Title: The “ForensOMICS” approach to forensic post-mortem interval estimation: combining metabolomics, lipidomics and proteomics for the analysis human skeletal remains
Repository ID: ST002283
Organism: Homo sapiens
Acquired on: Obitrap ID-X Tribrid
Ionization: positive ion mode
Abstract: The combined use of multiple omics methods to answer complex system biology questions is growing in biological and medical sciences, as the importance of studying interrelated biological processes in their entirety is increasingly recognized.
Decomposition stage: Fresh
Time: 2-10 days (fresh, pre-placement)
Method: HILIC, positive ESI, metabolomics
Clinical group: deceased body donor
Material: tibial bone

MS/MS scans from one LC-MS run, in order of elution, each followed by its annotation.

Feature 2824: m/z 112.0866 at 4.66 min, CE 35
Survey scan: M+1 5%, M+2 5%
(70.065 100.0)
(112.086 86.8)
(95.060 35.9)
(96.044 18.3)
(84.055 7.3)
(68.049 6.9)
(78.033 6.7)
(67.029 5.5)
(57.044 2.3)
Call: Likely formula C5H9N3 ([M+H]+, ion C5H10N3+). (p = 0.72).
Candidates for C5H9N3 [M+H]+, with the chance of each: 2,5-dihydropyrrole-1-carboximidamide, N=C(N)N1CC=CC1, p=0.29 | 5-imino-3,4-dihydro-2H-pyridin-6-amine, N=C1CCCN=C1N, p=0.06 | not listed, p=0.65

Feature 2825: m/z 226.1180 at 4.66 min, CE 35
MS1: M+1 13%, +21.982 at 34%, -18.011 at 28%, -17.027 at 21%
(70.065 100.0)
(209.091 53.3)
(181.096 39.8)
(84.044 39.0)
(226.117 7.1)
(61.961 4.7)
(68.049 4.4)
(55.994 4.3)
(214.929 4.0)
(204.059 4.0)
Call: Ion formula C10H16N3O3+; adduct and structure open. Likely class: Carboxylic acids and derivatives. (p = 1.00)

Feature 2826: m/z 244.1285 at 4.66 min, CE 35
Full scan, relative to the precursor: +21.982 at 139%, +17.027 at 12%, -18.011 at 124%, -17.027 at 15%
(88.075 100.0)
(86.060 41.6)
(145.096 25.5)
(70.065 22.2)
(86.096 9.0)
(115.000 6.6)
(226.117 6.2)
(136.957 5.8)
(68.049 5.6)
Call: Ion formula C10H18N3O4+; adduct and structure open. (p = 0.98).
Candidates for C10H17N3O4 [M+H]+, with the chance of each: CC(=O)NCC(=O)NCC(=O)N1CCOCC1 (in silico), p=0.14 | not listed, p=0.86

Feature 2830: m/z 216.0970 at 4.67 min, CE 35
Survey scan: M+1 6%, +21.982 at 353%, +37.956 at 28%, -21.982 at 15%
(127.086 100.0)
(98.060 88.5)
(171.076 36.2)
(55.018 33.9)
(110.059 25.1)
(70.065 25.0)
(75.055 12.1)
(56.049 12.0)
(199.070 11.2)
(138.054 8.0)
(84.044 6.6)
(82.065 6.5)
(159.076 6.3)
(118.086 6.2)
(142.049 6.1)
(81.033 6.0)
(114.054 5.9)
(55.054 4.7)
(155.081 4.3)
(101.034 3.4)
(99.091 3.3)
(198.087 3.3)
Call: Likely formula C8H13N3O4 ([M+H]+, ion C8H14N3O4+). (p = 0.86)

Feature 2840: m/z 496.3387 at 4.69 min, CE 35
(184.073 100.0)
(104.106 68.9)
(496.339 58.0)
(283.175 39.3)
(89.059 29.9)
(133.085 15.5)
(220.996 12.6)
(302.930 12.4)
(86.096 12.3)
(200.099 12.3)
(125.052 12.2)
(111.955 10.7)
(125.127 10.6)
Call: Ion formula C24H51NO7P+; adduct and structure open. Likely class: Glycerophospholipids. (p = 0.99)

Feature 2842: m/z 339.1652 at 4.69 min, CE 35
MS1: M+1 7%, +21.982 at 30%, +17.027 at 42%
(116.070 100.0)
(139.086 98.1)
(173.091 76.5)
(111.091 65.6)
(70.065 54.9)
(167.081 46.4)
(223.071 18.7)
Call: Likely formula C15H22N4O5 ([M+H]+, ion C15H23N4O5+). (p = 0.74)

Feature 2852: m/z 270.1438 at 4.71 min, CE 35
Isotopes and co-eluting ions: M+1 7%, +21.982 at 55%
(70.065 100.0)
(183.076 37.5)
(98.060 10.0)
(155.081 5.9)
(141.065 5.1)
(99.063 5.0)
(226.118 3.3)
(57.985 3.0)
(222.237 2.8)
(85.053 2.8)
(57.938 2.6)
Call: Likely formula C12H19N3O4 ([M+H]+, ion C12H20N3O4+). (p = 0.96)

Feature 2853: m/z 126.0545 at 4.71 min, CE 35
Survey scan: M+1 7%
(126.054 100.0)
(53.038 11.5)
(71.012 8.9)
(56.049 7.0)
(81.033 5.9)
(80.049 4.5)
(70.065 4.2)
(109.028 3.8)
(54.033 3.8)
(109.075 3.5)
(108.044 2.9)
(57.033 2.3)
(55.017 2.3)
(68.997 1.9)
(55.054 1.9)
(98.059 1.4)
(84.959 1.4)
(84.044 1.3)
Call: Ion formula C6H8NO2+; adduct and structure open. (p = 1.00)
